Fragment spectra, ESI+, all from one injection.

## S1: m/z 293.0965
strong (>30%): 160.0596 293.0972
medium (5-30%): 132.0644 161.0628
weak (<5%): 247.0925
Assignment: EDTA, O=C(O)CN(CCN(CC(=O)O)CC(=O)O)CC(=O)O; C10H16N2O8, [M+H]+. No standard was run. Likely class: Carboxylic acids and derivatives. It comes off at 19 s.
Peak formulas, by exact mass: 293.0972: C10H17N2O8+ (precursor); 247.0925: C9H15N2O6+ (loss of CH2O2); 160.0596: C6H10NO4+; 132.0644: C5H10NO3+
Ranked candidates for C10H16N2O8 [M+H]+: EDTA, O=C(O)CN(CCN(CC(=O)O)CC(=O)O)CC(=O)O 94%; not listed 6%

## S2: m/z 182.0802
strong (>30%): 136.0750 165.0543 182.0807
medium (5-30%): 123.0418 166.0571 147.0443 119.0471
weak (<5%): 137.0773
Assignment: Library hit: Tyrosine; C9H11NO3; [M+H]+; c1cc(CC(N)C(=O)O)ccc1O. (Carboxylic acids and derivatives). It comes off at 23 s.
Peak formulas, by exact mass: 182.0807: C9H12NO3+ (precursor); 165.0543: C9H9O3+ (loss of NH3); 147.0443: C9H7O2+ (loss of H2O + NH3); 136.0750: C8H10NO+ (loss of CH2O2)

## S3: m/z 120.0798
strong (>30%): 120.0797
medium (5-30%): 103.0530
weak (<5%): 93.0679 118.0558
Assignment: Composition C8H10N+; not identified further. It comes off at 37 s.
Peak formulas, by exact mass: 120.0797: C8H10N+ (precursor); 103.0530: C8H7+ (loss of NH3)

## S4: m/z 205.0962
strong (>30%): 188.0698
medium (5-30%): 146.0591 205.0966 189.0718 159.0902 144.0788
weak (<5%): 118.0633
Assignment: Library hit: Tryptophan; C11H12N2O2; [M+H]+; c12ccccc1c(CC(N)C(=O)O)c[nH]2. The isomer O=C(O)CNCc1c[nH]c2ccccc12 fits about as well. It comes off at 80 s.
Peak formulas, by exact mass: 205.0966: C11H13N2O2+ (precursor); 188.0698: C11H10NO2+ (loss of NH3); 159.0902: C10H11N2+ (loss of CH2O2); 146.0591: C9H8NO+ (loss of C2H5NO); 118.0633: C8H8N+ (loss of C3H5NO2)

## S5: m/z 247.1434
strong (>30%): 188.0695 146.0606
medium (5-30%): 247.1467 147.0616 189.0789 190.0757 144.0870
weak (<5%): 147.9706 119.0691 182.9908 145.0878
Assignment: Composition C14H19N2O2+; not identified further. It comes off at 123 s.
Peak formulas, by exact mass: 247.1467: C14H19N2O2+ (precursor); 188.0695: C11H10NO2+ (loss of C3H9N); 146.0606: C9H8NO+

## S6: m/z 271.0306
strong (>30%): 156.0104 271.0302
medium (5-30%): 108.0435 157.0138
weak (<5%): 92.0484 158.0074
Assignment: [M+H]+ of sulfamethizole (C9H10N4O2S2); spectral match. Cc1nnc(NS(=O)(=O)c2ccc(N)cc2)s1. Compound class: Benzenoids / Benzene and substituted derivatives. It comes off at 148 s.
Peak formulas, by exact mass: 271.0302: C9H11N4O2S2+ (precursor); 156.0104: C6H6NO2S+; 108.0435: C6H6NO+; 92.0484: C6H6N+

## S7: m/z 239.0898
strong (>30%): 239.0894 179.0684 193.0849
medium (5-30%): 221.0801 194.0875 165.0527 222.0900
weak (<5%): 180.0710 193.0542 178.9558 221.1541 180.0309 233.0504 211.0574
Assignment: Ion C12H15O5+, likely [M+H]+ of C12H14O5; structure open. It comes off at 162 s.
Peak formulas, by exact mass: 239.0894: C12H15O5+ (precursor); 221.0801: C12H13O4+ (loss of H2O); 193.0849: C11H13O3+ (loss of CH2O2); 179.0684: C10H11O3+ (loss of C2H4O2); 165.0527: C9H9O3+ (loss of C3H6O2)
Ranked candidates for C12H14O5 [M+H]+: 3-carboxy-4-methyl-5-propylene-2-furanpropanoic acid, CC=Cc1oc(CCC(=O)O)c(C(=O)O)c1C 35%; 3,4-dimethyl-5-carboxyethyl-2-furanacrylic acid, Cc1c(C=CC(=O)O)oc(CCC(=O)O)c1C 14%; CC1=CC(=O)C(CC(=O)O)(CC(=O)O)C(C)=C1 4%; CC1=CC=C(C)C(CC(=O)O)(CC(=O)O)C1=O 3%; not listed 44%

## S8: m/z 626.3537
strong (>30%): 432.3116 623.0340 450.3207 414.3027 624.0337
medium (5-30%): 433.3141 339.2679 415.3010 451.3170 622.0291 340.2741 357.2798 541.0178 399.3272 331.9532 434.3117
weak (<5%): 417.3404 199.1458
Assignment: Ion C32H52NO11+, likely [M+H]+ of C32H51NO11; structure open. Likely class: Steroids and steroid derivatives. It comes off at 206 s.
Peak formulas, by exact mass: 451.3170: C30H43O3+; 450.3207: C26H44NO5+; 434.3117: C22H44NO7+; 432.3116: C26H42NO4+; 414.3027: C26H40NO3+; 399.3272: C27H43O2+; 357.2798: C24H37O2+; 339.2679: C24H35O+
Ranked candidates for C32H51NO11 [M+H]+: Glycochenodeoxycholic acid 3-glucuronide, CC(CCC(=O)NCC(=O)O)C1CCC2C3C(O)CC4CC(OC5OC(C(=O)O)C(O)C(O)C5O)CCC4(C)C3CCC12C 24%; CC(CCC(=O)NCC(=O)O)C1CCC2C3CCC4CC(OC5OC(C(=O)O)C(O)C(O)C5O)CCC4(C)C3CC(O)C12C (in silico) 5%; not listed 71%

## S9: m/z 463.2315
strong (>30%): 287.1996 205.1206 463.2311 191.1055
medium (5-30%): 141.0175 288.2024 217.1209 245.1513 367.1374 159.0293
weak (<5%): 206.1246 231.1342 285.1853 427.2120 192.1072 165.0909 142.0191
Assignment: Composition C25H35O8+; not identified further. It comes off at 228 s.
Peak formulas, by exact mass: 463.2311: C25H35O8+ (precursor); 367.1374: C18H23O8+ (loss of C7H12); 287.1996: C19H27O2+; 245.1513: C16H21O2+; 217.1209: C14H17O2+; 205.1206: C13H17O2+; 191.1055: C12H15O2+; 159.0293: C6H7O5+; 141.0175: C6H5O4+

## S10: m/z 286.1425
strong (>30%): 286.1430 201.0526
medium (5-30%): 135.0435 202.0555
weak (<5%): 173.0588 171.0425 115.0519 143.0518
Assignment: [M+H]+, C17H19NO3, O=C(C=CC=Cc1ccc2c(c1)OCO2)N1CCCCC1, Piperine [level 2]. It comes off at 236 s.
Peak formulas, by exact mass: 286.1430: C17H20NO3+ (precursor); 201.0526: C12H9O3+ (loss of C5H11N); 173.0588: C11H9O2+; 171.0425: C11H7O2+; 135.0435: C8H7O2+

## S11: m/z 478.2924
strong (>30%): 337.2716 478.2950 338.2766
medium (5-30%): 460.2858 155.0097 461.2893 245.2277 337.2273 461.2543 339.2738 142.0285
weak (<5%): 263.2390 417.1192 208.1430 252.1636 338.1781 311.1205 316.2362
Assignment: Fragments are those of a lysophosphatidylethanolamine. Mass fits LPE 18:2, C23H44NO7P, as [M+H]+. It comes off at 253 s.
Peak formulas, by exact mass: 478.2950: C23H45NO7P+ (precursor); 460.2858: C23H43NO6P+ (loss of H2O); 337.2716: C21H37O3+; 263.2390: C18H31O+; 245.2277: C18H29+; 155.0097: C3H8O5P+

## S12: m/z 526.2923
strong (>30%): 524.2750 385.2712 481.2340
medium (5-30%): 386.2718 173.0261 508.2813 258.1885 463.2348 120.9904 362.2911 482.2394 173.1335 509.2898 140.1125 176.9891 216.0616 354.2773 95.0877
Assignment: [M+H]+ of LPE 22:6, C27H44NO7P (rule-based lipid annotation). It comes off at 254 s.
Peak formulas, by exact mass: 508.2813: C27H43NO6P+ (loss of H2O); 481.2340: C25H38O7P+ (loss of C2H7N); 386.2718: C24H36NO3+; 216.0616: C5H15NO6P+; 173.1335: C13H17+

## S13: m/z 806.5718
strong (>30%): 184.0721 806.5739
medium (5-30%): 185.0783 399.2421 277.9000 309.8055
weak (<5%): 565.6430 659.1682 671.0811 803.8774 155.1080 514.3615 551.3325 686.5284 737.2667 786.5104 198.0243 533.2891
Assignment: phosphatidylcholine; PC 38:6; C46H80NO8P; [M+H]+. It comes off at 297 s.
Peak formulas, by exact mass: 806.5739: C46H81NO8P+ (precursor); 514.3615: C28H53NO5P+; 184.0721: C5H15NO4P+; 155.1080: C9H15O2+

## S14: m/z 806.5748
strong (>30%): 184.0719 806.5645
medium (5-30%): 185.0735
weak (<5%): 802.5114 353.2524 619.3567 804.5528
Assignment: Level 3: PC 38:6 | C46H80NO8P | [M+H]+. It comes off at 318 s.
Peak formulas, by exact mass: 806.5645: C46H81NO8P+ (precursor); 184.0719: C5H15NO4P+

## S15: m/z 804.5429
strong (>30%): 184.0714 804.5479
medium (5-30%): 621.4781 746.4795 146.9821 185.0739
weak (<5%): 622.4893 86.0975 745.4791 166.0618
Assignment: Composition C44H80NNaO8P+; not identified further. It comes off at 338 s.
Peak formulas, by exact mass: 804.5479: C44H80NNaO8P+ (precursor); 746.4795: C40H70NNaO8P+ (loss of C4H10); 146.9821: C2H5NaO4P+; 86.0975: C5H12N+

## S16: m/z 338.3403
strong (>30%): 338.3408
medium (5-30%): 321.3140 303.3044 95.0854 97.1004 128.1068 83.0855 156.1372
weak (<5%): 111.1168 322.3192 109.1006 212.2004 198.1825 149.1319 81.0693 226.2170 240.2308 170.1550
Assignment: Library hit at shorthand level: FA 22:1 amide | C22H43NO | [M+H]+. It comes off at 358 s.
Peak formulas, by exact mass: 338.3408: C22H44NO+ (precursor); 321.3140: C22H41O+ (loss of NH3); 303.3044: C22H39+ (loss of H2O + NH3); 240.2308: C15H30NO+ (loss of C7H14); 226.2170: C14H28NO+; 212.2004: C13H26NO+; 170.1550: C10H20NO+; 156.1372: C9H18NO+; 149.1319: C11H17+; 128.1068: C7H14NO+; 111.1168: C8H15+; 109.1006: C8H13+; 97.1004: C7H13+; 95.0854: C7H11+; 83.0855: C6H11+; 81.0693: C6H9+

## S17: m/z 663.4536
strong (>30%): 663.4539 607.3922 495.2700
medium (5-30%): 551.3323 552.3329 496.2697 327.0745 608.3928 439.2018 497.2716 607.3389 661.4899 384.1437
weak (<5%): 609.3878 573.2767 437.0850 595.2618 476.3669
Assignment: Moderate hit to Tris(2,4-di-tert-butylphenyl)phosphate, CC(C)(C)c1ccc(OP(=O)(Oc2ccc(C(C)(C)C)cc2C(C)(C)C)Oc2ccc(C(C)(C)C)cc2C(C)(C)C)c(C(C)(C)C)c1; C42H63O4P as [M+H]+. The formula is firmer than the structure. It comes off at 380 s.
Peak formulas, by exact mass: 663.4539: C42H64O4P+ (precursor); 607.3922: C38H56O4P+ (loss of C4H8); 551.3323: C34H48O4P+; 495.2700: C30H40O4P+; 439.2018: C26H32O4P+; 327.0745: C18H16O4P+

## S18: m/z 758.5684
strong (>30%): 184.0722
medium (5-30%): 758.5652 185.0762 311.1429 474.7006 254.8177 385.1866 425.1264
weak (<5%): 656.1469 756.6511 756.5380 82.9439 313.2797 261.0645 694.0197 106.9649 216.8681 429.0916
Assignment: phosphatidylcholine; PC 34:2; C42H80NO8P; [M+H]+. It comes off at 440 s.
Peak formulas, by exact mass: 758.5652: C42H81NO8P+ (precursor); 184.0722: C5H15NO4P+

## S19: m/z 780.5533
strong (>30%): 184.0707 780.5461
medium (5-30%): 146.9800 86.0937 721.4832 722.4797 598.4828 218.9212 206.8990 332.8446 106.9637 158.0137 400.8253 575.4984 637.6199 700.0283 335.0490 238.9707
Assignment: Composition C42H80NNaO8P+; not identified further. Likely class: Glycerophospholipids. This ion alone may not settle the call. It comes off at 444 s.
Peak formulas, by exact mass: 780.5461: C42H80NNaO8P+ (precursor); 722.4797: C38H70NNaO8P+ (loss of C4H10); 721.4832: C39H71NaO8P+ (loss of C3H9N)

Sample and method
Organism or sample type: Homo sapiens
Instrument: maXis
Preparation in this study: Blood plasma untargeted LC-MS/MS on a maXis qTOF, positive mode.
Material: blood plasma
Treatment: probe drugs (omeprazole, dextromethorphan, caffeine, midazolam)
Time: 060 min after dosing
Clinical group: after antibiotics
Method: LC-MS/MS positive mode maXis
Dataset: INN - Drug Metabolism Blood
